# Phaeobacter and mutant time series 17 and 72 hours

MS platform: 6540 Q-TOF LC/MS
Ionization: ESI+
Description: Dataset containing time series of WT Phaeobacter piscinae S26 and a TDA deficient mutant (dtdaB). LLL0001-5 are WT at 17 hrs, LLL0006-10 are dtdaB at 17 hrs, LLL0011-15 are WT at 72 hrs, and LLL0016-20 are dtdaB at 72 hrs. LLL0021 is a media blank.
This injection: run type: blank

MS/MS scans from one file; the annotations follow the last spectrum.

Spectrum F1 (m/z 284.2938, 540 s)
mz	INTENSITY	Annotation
57.0693	100	C4H9+
43.0531	69	C3H7+
60.0440	50	C2H6NO+
55.0535	21	C4H7+
41.0382	19	C3H5+
42.0316	10
70.0638	8
46.0278	7	CH4NO+
Spectrum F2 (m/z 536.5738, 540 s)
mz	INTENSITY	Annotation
57.0692	100	C4H9+
284.2940	64	C18H38NO+
46.0278	64	CH4NO+
536.5775	61	C36H74NO+ precursor
43.0532	54	C3H7+
71.0851	42	C5H11+
85.1001	27	C6H13+
83.0845	23	C6H11+
55.0535	13	C4H7+
266.2845	12	C18H36N+
41.0371	12
69.0692	10	C5H9+
44.0493	9	C2H6N+
298.3074	8
Spectrum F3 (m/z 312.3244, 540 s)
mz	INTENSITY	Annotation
312.3246	100	C20H42NO+ precursor
60.0440	96	C2H6NO+
57.0694	78	C4H9+
71.0855	61	C5H11+
43.0532	43	C3H7+
74.0595	29	C3H8NO+
85.1005	25	C6H13+
97.1010	11	C7H13+
Spectrum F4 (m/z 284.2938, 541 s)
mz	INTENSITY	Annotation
57.0693	100	C4H9+
60.0443	57	C2H6NO+
71.0846	50	C5H11+
85.1004	32	C6H13+ loss of C12H25NO
284.2937	26	C18H38NO+ precursor
43.0529	17
42.0339	13	C2H4N+
74.0612	10
267.2658	9
41.0378	6	C3H5+
Spectrum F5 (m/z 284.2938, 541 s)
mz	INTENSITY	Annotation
43.0534	100	C3H7+
60.0442	44	C2H6NO+
57.0693	40	C4H9+
41.0383	16	C3H5+
170.0902	9
55.0535	8	C4H7+
84.0794	8

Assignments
F1 (284.2938): Ion C18H38NO+, likely [M+H]+ of C18H37NO; structure open.
Possible structures for C18H37NO [M+H]+ (probability): N-hexadecylacetamide, CCCCCCCCCCCCCCCCNC(C)=O: 0.33; not listed: 0.67
F2 (536.5738): Ion C36H74NO+, likely [M+H]+ of C36H73NO; structure open. Confidence 0.96.
Possible structures for C36H73NO [M+H]+ (probability): N-octadecyloctadecanamide, CCCCCCCCCCCCCCCCCCNC(=O)CCCCCCCCCCCCCCCCC: 0.34; N-octadecyloctadecan-1-imine oxide, CCCCCCCCCCCCCCCCCC=[N+]([O-])CCCCCCCCCCCCCCCCCC: 0.07; 16-methyl-N-(16-methylheptadecyl)heptadecanamide, CC(C)CCCCCCCCCCCCCCCNC(=O)CCCCCCCCCCCCCCC(C)C: 0.05; CCCCCCCCCCCCCCCCCCN(C=O)CCCCCCCCCCCCCCCCC (in silico): 0.04; not listed: 0.50
F3 (312.3244): Ion C20H42NO+, likely [M+H]+ of C20H41NO; structure open. Confidence 0.80.
Possible structures for C20H41NO [M+H]+ (probability): N-octadecylacetamide, CCCCCCCCCCCCCCCCCCNC(C)=O: 0.19; not listed: 0.81
F4 (284.2938): Ion formula C18H38NO+; adduct and structure open. Confidence 1.00.
F5 (284.2938): Ion C18H38NO+, likely [M+H]+ of C18H37NO; structure open. Confidence 0.98.
Possible structures for C18H37NO [M+H]+ (probability): N-hexadecylacetamide, CCCCCCCCCCCCCCCCNC(C)=O: 0.33; not listed: 0.67
